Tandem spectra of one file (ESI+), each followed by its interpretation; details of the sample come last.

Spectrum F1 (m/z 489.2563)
weak, 0-15%: 70.0655, 84.0446 [C4H6NO+], 86.0966 [C5H12N+], 183.1130 [C9H15N2O2+], 328.1868 [C15H26N3O5+ (loss of C6H11NO4)]. strong, 15-100%: 72.0811 [C4H10N+], 102.0551 [C4H8NO2+], 144.0657 [C6H10NO3+], 162.0764 [C6H12NO4+], 201.1236 [C9H17N2O3+], 229.1186 [C10H17N2O4+], 261.1446 [C11H21N2O5+].
Assignment: Ion C21H37N4O9+, likely [M+H]+ of C21H36N4O9; structure open. Observed at 7.7 min.

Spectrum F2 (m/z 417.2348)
weak, 0-15%: 84.0445 [C4H6NO+], 84.0810 [C5H10N+], 85.0286 [C4H5O2+], 107.0493 [C7H7O+], 110.0714 [C5H8N3+], 120.0809 [C8H10N+], 129.1025 [C6H13N2O+], 144.0657 [C6H10NO3+], 148.0606 [C5H10NO4+], 157.1339 [C8H17N2O+], 162.0766 [C6H12NO4+], 167.0706 [C9H11O3+], 185.1288 [C9H17N2O2+], 185.1651 [C10H21N2O+], 199.1444 [C10H19N2O2+], 201.1234 [C9H17N2O3+], 219.1343 [C9H19N2O4+ (loss of C9H14N2O3)], 229.1187 [C10H17N2O4+ (loss of C8H16N2O3)], 229.1549 [C11H21N2O3+ (loss of C7H12N2O4)], 233.1132 [C9H17N2O5+ (loss of C9H16N2O2)], 301.1074. strong, 15-100%: 70.0655 [C4H8N+], 72.0812 [C4H10N+], 86.0966 [C5H12N+], 143.1181 [C7H15N2O+], 171.1131 [C8H15N2O2+], 171.1495 [C9H19N2O+], 247.1290 [C10H19N2O5+ (loss of C8H14N2O2)].
Assignment: Ion C18H33N4O7+, likely [M+H]+ of C18H32N4O7; structure open. Observed at 7.6 min.

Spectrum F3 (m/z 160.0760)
weak, 0-15%: 81.0337 [C5H5O+ (loss of C5H5N)], 84.0811, 86.0966, 98.0603, 100.0756, 111.0862, 114.0550, 114.0913, 117.0575 [C8H7N+•], 125.0599, 125.1017, 130.0652 [C9H8N+ (loss of CH2O)], 131.0729, 132.0809 [C9H10N+ (loss of CO)], 133.0844, 142.0866, 144.0447 [C9H6NO+ (loss of CH4)]. strong, 15-100%: 118.0654 [C8H8N+ (loss of C2H2O)], 145.0525 [C9H7NO+•], 160.0760 [C10H10NO+ precursor].
Assignment: Ion formula C10H10NO+; adduct and structure open. May be an in-source fragment. Observed at 7.9 min.

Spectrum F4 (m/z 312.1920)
weak, 0-15%: 86.0967, 248.1760 [C14H22N3O+ (loss of CH2O2 + H2O)]. strong, 15-100%: 81.0450 [C4H5N2+], 95.0606 [C5H7N2+], 107.0606 [C6H7N2+], 124.0872 [C6H10N3+ (loss of C9H16O4)], 125.0712 [C6H9N2O+ (loss of C9H17NO3)], 142.0979 [C6H12N3O+ (loss of C9H14O3)], 294.1813 [C15H24N3O3+ (loss of H2O)], 312.1917 [C15H26N3O4+ precursor].
Assignment: Ion C15H26N3O4+, likely [M+H]+ of C15H25N3O4; structure open. Observed at 7.8 min.
Chance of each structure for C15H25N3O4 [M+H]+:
O=C(O)CCCCCCCC(=O)NC(CO)Cc1cnc[nH]1 (in silico), p=22%
other, p=78%

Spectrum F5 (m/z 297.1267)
weak, 0-15%: 74.0605 [C3H8NO+], 166.0867 [C9H12NO2+ (loss of C5H9NOS)], 249.1240 [C13H17N2O3+ (loss of CH4S)], 297.1279 [C14H21N2O3S+ precursor]. strong, 15-100%: 104.0530 [C4H10NS+ (loss of C10H11NO3)], 120.0810 [C8H10N+ (loss of C6H11NO3S)].
Assignment: Formula C14H20N2O3S, ion [M+H]+. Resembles H-Met-Phe-OH (c1cccc(CC(NC(=O)C(N)CCSC)C(=O)O)c1) but not peak for peak; possibly an isomer. Belongs to Organic acids and derivatives / Carboxylic acids and derivatives. Observed at 7.9 min.

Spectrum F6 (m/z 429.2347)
weak, 0-15%: 84.0446 [C4H6NO+], 86.0966 [C5H12N+], 102.0550 [C4H8NO2+], 104.0707 [C4H10NO2+], 169.0975, 169.1338 [C9H17N2O+], 197.1288, 199.1080 [C9H15N2O3+], 203.1036, 280.1656 [C14H22N3O3+ (loss of C5H11NO4)]. strong, 15-100%: 70.0655 [C4H8N+], 72.0811 [C4H10N+], 181.0974 [C9H13N2O2+], 203.1394 [C9H19N2O3+], 209.0925 [C10H13N2O3+].
Assignment: Ion C19H33N4O7+, likely [M+H]+ of C19H32N4O7; structure open. Observed at 7.6 min.

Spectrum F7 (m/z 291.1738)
weak, 0-15%: 70.0655 [C4H8N+], 81.0702, 86.0966 [C5H12N+], 123.1171, 130.0654, 147.0443, 202.1076. strong, 15-100%: 84.0811 [C5H10N+], 132.0844 [C6H14NS+ (loss of C7H13NO3)], 291.1741 [C13H27N2O3S+ precursor].
Assignment: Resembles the [M+H]+ spectrum of Met-Leu (CSCCC(N)C(=O)NC(CC(C)C)C(=O)O, m/z 263.1424); the precursor differs by +C2H4. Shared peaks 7, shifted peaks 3. Ion C13H27N2O3S+, neutral C13H26N2O3S. The link is tentative. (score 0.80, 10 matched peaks). Observed at 7.8 min.

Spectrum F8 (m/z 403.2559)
weak, 0-15%: 70.0656 [C4H8N+], 74.0604 [C3H8NO+], 84.0447 [C4H6NO+], 84.0810 [C5H10N+], 101.0711 [C4H9N2O+], 110.0715, 120.0659 [C4H10NO3+], 120.0807, 129.1025 [C6H13N2O+], 142.1228 [C8H16NO+], 157.1338 [C8H17N2O+], 159.1131, 171.1131 [C8H15N2O2+], 173.1287 [C8H17N2O2+], 185.1289 [C9H17N2O2+], 201.1235 [C9H17N2O3+], 203.1397, 219.1344 [C9H19N2O4+ (loss of C9H16N2O2)], 233.1502 [C10H21N2O4+ (loss of C8H14N2O2)]. strong, 15-100%: 72.0812 [C4H10N+], 86.0967 [C5H12N+], 143.1181 [C7H15N2O+], 187.1445 [C9H19N2O2+], 189.1237 [C8H17N2O3+], 215.1397 [C10H19N2O3+ (loss of C8H16N2O3)].
Assignment: Ion C18H35N4O6+, likely [M+H]+ of C18H34N4O6; structure open. Observed at 7.8 min.

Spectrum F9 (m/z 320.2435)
weak, 0-15%: 72.0811 [C4H10N+], 79.0545 [C6H7+], 81.0701 [C6H9+], 83.0857 [C6H11+], 84.0446 [C4H6NO+], 84.0810 [C5H10N+], 86.0966 [C5H12N+], 93.0700 [C7H9+], 95.0857 [C7H11+], 97.0649 [C6H9O+], 107.0856 [C8H11+], 109.0649 [C7H9O+], 109.1013 [C8H13+], 116.0709 [C5H10NO2+], 120.0809 [C8H10N+], 121.1014 [C9H13+ (loss of C7H21NO5)], 135.1169 [C10H15+ (loss of C6H19NO5)], 156.1386 [C9H18NO+ (loss of C7H16O4)], 170.1544 [C10H20NO+ (loss of C6H14O4)], 173.0924, 248.2013 [C16H26NO+ (loss of H8O4)], 266.2117 [C16H28NO2+ (loss of 3 H2O)], 278.1327. strong, 15-100%: 70.0655 [C4H8N+], 240.2325 [C15H30NO+ (loss of CH4O4)], 284.2218 [C16H30NO3+ (loss of 2 H2O)], 302.2325 [C16H32NO4+ (loss of H2O)], 320.2434 [C16H34NO5+ precursor].
Assignment: Ion C16H34NO5+, likely [M+H]+ of C16H33NO5; structure open. Observed at 7.8 min.

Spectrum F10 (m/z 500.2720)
weak, 0-15%: 84.0446, 84.0810, 86.0966 [C5H12N+], 115.0867 [C5H11N2O+], 129.1023 [C6H13N2O+], 144.0657 [C6H10NO3+], 240.1345 [C11H18N3O3+], 261.1444 [C11H21N2O5+], 311.2075. strong, 15-100%: 70.0655 [C4H8N+], 72.0811 [C4H10N+], 162.0763 [C6H12NO4+], 169.1337 [C9H17N2O+], 197.1286 [C10H17N2O2+], 358.1978 [C16H28N3O6+ (loss of C6H10N2O2)].
Assignment: Ion C22H38N5O8+, likely [M+H]+ of C22H37N5O8; structure open. Class: Polypeptides. Observed at 7.6 min.
Chance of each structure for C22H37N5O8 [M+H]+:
COC(=O)C(CCC(=O)O)NC(=O)C(NC(=O)C1CCCN1C(=O)C(C)NC(=O)C(C)N)C(C)C (in silico), p=17%
other, p=83%

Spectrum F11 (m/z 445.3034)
weak, 0-15%: 70.0655 [C4H8N+], 134.0813 [C5H12NO3+], 171.1495 [C9H19N2O+], 199.1445 [C10H19N2O2+], 201.1237 [C9H17N2O3+], 215.1395 [C10H19N2O3+], 219.1346 [C9H19N2O4+], 227.1760 [C12H23N2O2+], 233.1500 [C10H21N2O4+], 247.1292 [C10H19N2O5+ (loss of C11H22N2O)], 273.0809. strong, 15-100%: 72.0812 [C4H10N+], 86.0966 [C5H12N+], 185.1652 [C10H21N2O+], 199.1808 [C11H23N2O+], 213.1602 [C11H21N2O2+].
Assignment: Ion C21H41N4O6+, likely [M+H]+ of C21H40N4O6; structure open. Observed at 8.0 min.

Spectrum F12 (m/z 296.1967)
weak, 0-15%: 72.0812 [C4H10N+], 120.0809 [C8H10N+ (loss of C7H16N2O3)], 121.0845, 218.1658 [C13H20N3+ (loss of C2H6O3)], 278.1864, 279.2432. strong, 15-100%: 95.0605 [C5H7N2+], 112.0871 [C5H10N3+ (loss of C10H16O3)], 208.1700 [C13H22NO+ (loss of C2H4N2O2)], 236.1762 [C13H22N3O+ (loss of C2H4O2)], 296.1968 [C15H26N3O3+ precursor].
Assignment: Ion formula probably C15H26N3O3+. Another ion of the same compound would help confirm this. Observed at 8.1 min.

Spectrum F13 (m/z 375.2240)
weak, 0-15%: 70.0655 [C4H8N+], 74.0603, 84.0446 [C4H6NO+], 84.0809 [C5H10N+], 87.0555, 110.0715 [C5H8N3+], 114.0914, 129.1023 [C6H13N2O+], 134.0812, 145.0974 [C6H13N2O2+], 159.0933, 169.0973 [C8H13N2O2+], 173.0923 [C7H13N2O3+], 173.1285 [C8H17N2O2+], 196.1446, 203.1395 [C9H19N2O3+ (loss of C7H12N2O3)], 268.1657 [C13H22N3O3+ (loss of C3H9NO3)], 375.2209 [C16H31N4O6+ precursor]. strong, 15-100%: 72.0811 [C4H10N+], 86.0966 [C5H12N+], 159.1130 [C7H15N2O2+], 187.1079 [C8H15N2O3+ (loss of C8H16N2O3)], 189.1235 [C8H17N2O3+ (loss of C8H14N2O3)].
Assignment: Ion C16H31N4O6+, likely [M+H]+ of C16H30N4O6; structure open. Observed at 7.5 min.

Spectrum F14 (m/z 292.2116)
weak, 0-15%: 72.0813 [C4H10N+], 79.0545 [C6H7+], 81.0336 [C5H5O+], 81.0701 [C6H9+], 83.0858 [C6H11+], 84.0810 [C5H10N+], 86.0966 [C5H12N+], 93.0701 [C7H9+ (loss of C7H21NO5)], 95.0857 [C7H11+ (loss of C7H19NO5)], 97.0650 [C6H9O+ (loss of C8H21NO4)], 107.0857 [C8H11+ (loss of C6H19NO5)], 109.1014 [C8H13+ (loss of C6H17NO5)], 110.0714, 119.0855 [C9H11+ (loss of C5H19NO5)], 121.1012 [C9H13+ (loss of C5H17NO5)], 129.1025, 135.1169 [C10H15+ (loss of C4H15NO5)], 156.1388 [C9H18NO+ (loss of C5H12O4)], 170.1541 [C10H20NO+ (loss of C4H10O4)], 186.1852 [C11H24NO+ (loss of C3H6O4)], 196.1698 [C12H22NO+ (loss of C2H8O4)], 230.2117 [C13H28NO2+ (loss of CH2O3)], 238.1804 [C14H24NO2+ (loss of 3 H2O)], 256.1911 [C14H26NO3+ (loss of 2 H2O)]. strong, 15-100%: 70.0655 [C4H8N+], 212.2012 [C13H26NO+ (loss of CH4O4)], 274.2012 [C14H28NO4+ (loss of H2O)], 292.2117 [C14H30NO5+ precursor].
Assignment: Ion formula probably C14H30NO5+. Another ion of the same compound would help confirm this. Observed at 7.5 min.

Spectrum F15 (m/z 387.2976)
weak, 0-15%: 70.0655 [C4H8N+], 72.0812 [C4H10N+], 81.0702, 84.0447 [C4H6NO+], 101.1075 [C5H13N2+], 120.0810, 123.1171 [C9H15+], 144.0658 [C6H10NO3+], 146.1179 [C7H16NO2+], 157.1340 [C8H17N2O+], 161.0925 [C6H13N2O3+], 185.1288 [C9H17N2O2+], 197.1652 [C11H21N2O+ (loss of C8H18N2O3)], 199.1810 [C11H23N2O+ (loss of C8H16N2O3)], 202.1075 [C9H16NO4+ (loss of C10H23N3)], 203.1395 [C9H19N2O3+ (loss of C10H20N2O)], 216.1232, 224.1764 [C12H22N3O+ (loss of C7H17NO3)], 225.1107, 242.1868 [C12H24N3O2+ (loss of C7H15NO2)], 255.1133, 259.2019 [C13H27N2O3+ (loss of C6H12N2O)], 276.1079, 280.1470. strong, 15-100%: 84.0810 [C5H10N+], 86.0967 [C5H12N+], 129.1025 [C6H13N2O+], 387.2979 [C19H39N4O4+ precursor].
Assignment: Ion C19H39N4O4+, likely [M+H]+ of C19H38N4O4; structure open. Class: Polypeptides. Observed at 7.9 min.

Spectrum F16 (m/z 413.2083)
weak, 0-15%: 70.0648 [C4H8N+], 72.0804 [C4H10N+], 84.0801, 86.0966, 89.1075 [C4H13N2+], 110.0715, 137.0593 [C8H9O2+], 156.0773, 186.0313, 205.0652 [C15H9O+], 222.0680, 237.0914 [C16H13O2+ (loss of C7H16N2O3)], 247.0754, 250.0628 [C16H10O3+•], 264.0788, 278.0575, 279.1019 [C18H15O3+ (loss of C5H14N2O2)], 297.1119 [C18H17O4+ (loss of C5H12N2O)], 310.0826, 396.1817 [C23H26NO5+ (loss of NH3)], 413.2082 [C23H29N2O5+ precursor]. strong, 15-100%: 201.0548 [C12H9O3+], 233.0600, 265.0860 [C17H13O3+ (loss of C6H16N2O2)], 292.0729, 293.0807, 307.0963, 325.1074 [C19H17O5+ (loss of C4H12N2)].
Assignment: Ion C23H29N2O5+, likely [M+H]+ of C23H28N2O5; structure open. Observed at 7.7 min.

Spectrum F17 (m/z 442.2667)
weak, 0-15%: 72.0811 [C4H10N+], 84.0446 [C4H6NO+], 84.0810 [C5H10N+], 86.0966 [C5H12N+], 110.0713, 115.0868 [C5H11N2O+], 116.0708, 120.0813, 129.1025 [C6H13N2O+], 136.0619 [C5H6N5+], 136.0757 [C8H10NO+], 141.1024 [C7H13N2O+], 143.0817, 146.0270, 155.0820, 161.0922, 169.0974 [C8H13N2O2+], 201.1234 [C9H17N2O3+], 203.1393 [C9H19N2O3+], 240.1347 [C11H18N3O3+]. strong, 15-100%: 70.0655 [C4H8N+], 169.1338 [C9H17N2O+], 197.1287 [C10H17N2O2+], 300.1915 [C14H26N3O4+ (loss of C6H10N2O2)].
Assignment: Ion C20H36N5O6+, likely [M+H]+ of C20H35N5O6; structure open. Class: Polypeptides. Observed at 7.7 min.

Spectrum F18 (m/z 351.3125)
weak, 0-15%: 72.0811 [C4H10N+], 79.0545 [C6H7+], 81.0701 [C6H9+], 84.0446 [C4H6NO+], 86.0966 [C5H12N+], 93.0701 [C7H9+], 107.0855, 110.0715, 120.0809 [C8H10N+], 123.1169 [C9H15+], 129.1022 [C6H13N2O+], 145.0497, 178.1232 [C11H16NO+ (loss of C9H23N3)], 193.1387, 202.1075, 334.2863. strong, 15-100%: 70.0655 [C4H8N+], 84.0810 [C5H10N+], 102.0914 [C5H12NO+], 112.1122 [C7H14N+], 129.1387 [C7H17N2+], 206.1542 [C13H20NO+ (loss of C7H19N3)], 277.2273 [C17H29N2O+ (loss of C3H10N2)], 351.3125 [C20H39N4O+ precursor].
Assignment: Ion C20H39N4O+, likely [M+H]+ of C20H38N4O; structure open. Observed at 7.6 min.

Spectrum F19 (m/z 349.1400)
weak, 0-15%: 72.0812 [C4H10N+], 218.0664 [C8H12NO6+ (loss of C9H9N)], 230.0817 [C13H12NO3+ (loss of C4H9NO3)], 271.1079 [C15H15N2O3+ (loss of C2H6O3)]. strong, 15-100%: 70.0655 [C4H8N+], 84.0446 [C4H6NO+], 84.0810 [C5H10N+], 85.0286 [C4H5O2+], 86.0966 [C5H12N+], 110.0714, 118.0652 [C8H8N+], 130.0653 [C9H8N+], 132.0809 [C9H10N+], 144.0809 [C10H10N+], 146.0602 [C9H8NO+], 156.0811 [C11H10N+ (loss of C6H11NO6)], 168.0810 [C12H10N+ (loss of C5H11NO6)], 170.0602 [C11H8NO+ (loss of C6H13NO5)], 183.0918 [C12H11N2+ (loss of C5H10O6)], 184.0760 [C12H10NO+ (loss of C5H11NO5)], 188.0708 [C11H10NO2+ (loss of C6H11NO4)], 202.0867 [C12H12NO2+ (loss of C5H9NO4)], 229.0975 [C13H13N2O2+ (loss of C4H8O4)], 258.1125 [C15H16NO3+ (loss of C2H5NO3)], 276.1228 [C15H18NO4+ (loss of C2H3NO2)], 331.1289 [C17H19N2O5+ (loss of H2O)], 332.1130 [C17H18NO6+ (loss of NH3)], 349.1402 [C17H21N2O6+ precursor].
Assignment: Ion formula C17H21N2O6+; adduct and structure open. Observed at 7.6 min.

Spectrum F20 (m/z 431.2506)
weak, 0-15%: 70.0656 [C4H8N+], 75.0557 [C2H7N2O+], 84.0447 [C4H6NO+], 84.0811, 102.0552 [C4H8NO2+], 116.0708, 129.1024, 157.1340 [C8H17N2O+], 185.1293 [C9H17N2O2+], 185.1652 [C10H21N2O+], 200.1396, 201.1234 [C9H17N2O3+], 203.1398, 213.1603 [C11H21N2O2+], 215.1400, 219.1351 [C9H19N2O4+], 225.1601 [C12H21N2O2+], 229.1187, 243.1339 [C11H19N2O4+ (loss of C8H16N2O3)], 247.1306, 270.1815 [C13H24N3O3+ (loss of C6H11NO4)]. strong, 15-100%: 72.0812 [C4H10N+], 86.0967 [C5H12N+], 143.1182 [C7H15N2O+], 144.0658 [C6H10NO3+], 162.0765 [C6H12NO4+], 171.1132 [C8H15N2O2+], 261.1447 [C11H21N2O5+ (loss of C8H14N2O2)].
Assignment: Ion C19H35N4O7+, likely [M+H]+ of C19H34N4O7; structure open. Observed at 7.9 min.

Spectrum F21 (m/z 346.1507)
weak, 0-15%: 70.0656, 74.0605, 84.0446, 91.0392 [C3H7O3+], 101.0712, 102.0551, 109.0287 [C6H5O2+], 120.0810, 127.0869, 146.1179, 167.0707 [C9H11O3+ (loss of C6H13NO5)], 173.0921, 215.0712 [C13H11O3+ (loss of C2H13NO5)], 215.1033, 215.1387, 233.0806 [C13H13O4+ (loss of C2H11NO4)]. strong, 15-100%: 72.0812, 85.0287 [C4H5O2+], 86.0966, 97.0286 [C5H5O2+], 107.0493 [C7H7O+], 127.0391 [C6H7O3+], 142.0866, 145.0498 [C6H9O4+], 149.0600 [C9H9O2+ (loss of C6H15NO6)], 180.0871 [C6H14NO5+ (loss of C9H10O3)], 187.1081, 187.1443.
Assignment: Ion formula C15H24NO8+; adduct and structure open. Class: Organooxygen compounds. Observed at 7.9 min.

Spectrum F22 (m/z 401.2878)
weak, 0-15%: 84.0811 [C5H10N+], 110.0714 [C5H8N3+], 115.0868 [C5H11N2O+], 116.0708 [C5H10NO2+], 120.0809 [C8H10N+], 129.1023 [C6H13N2O+], 140.0820 [C6H10N3O+], 157.1089 [C6H13N4O+], 159.1131 [C7H15N2O2+], 169.1337 [C9H17N2O+], 175.1192 [C6H15N4O2+], 183.1493 [C10H19N2O+], 187.1080 [C8H15N2O3+], 211.1566 [C10H19N4O+ (loss of C8H18N2O3)], 225.1712 [C11H21N4O+ (loss of C7H16N2O3)], 229.1549 [C11H21N2O3+ (loss of C7H16N4O)], 240.1709 [C12H22N3O2+ (loss of C6H15N3O2)], 253.1662 [C12H21N4O2+ (loss of C6H16N2O2)], 268.1653 [C13H22N3O3+ (loss of C5H15N3O)], 288.2028 [C12H26N5O3+ (loss of C6H11NO)], 384.2614 [C18H34N5O4+ (loss of NH3)]. strong, 15-100%: 70.0655 [C4H8N+], 72.0812 [C4H10N+], 86.0966 [C5H12N+], 112.0871 [C5H10N3+], 127.0868 [C6H11N2O+], 155.0817 [C7H11N2O2+], 401.2878 [C18H37N6O4+ precursor].
Assignment: Ion C18H37N6O4+, likely [M+H]+ of C18H36N6O4; structure open. Observed at 7.7 min.

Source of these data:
Source: Solanum lycopersicum
Instrument: Q Exactive
Sample metadata: method: Scherzo column, positive ESI, Q Exactive; extract: methanol-water (1:1); material: Endocarp
Study: Tomato Endophyte Positive Mode
Keywords: Tomato, Endophyte
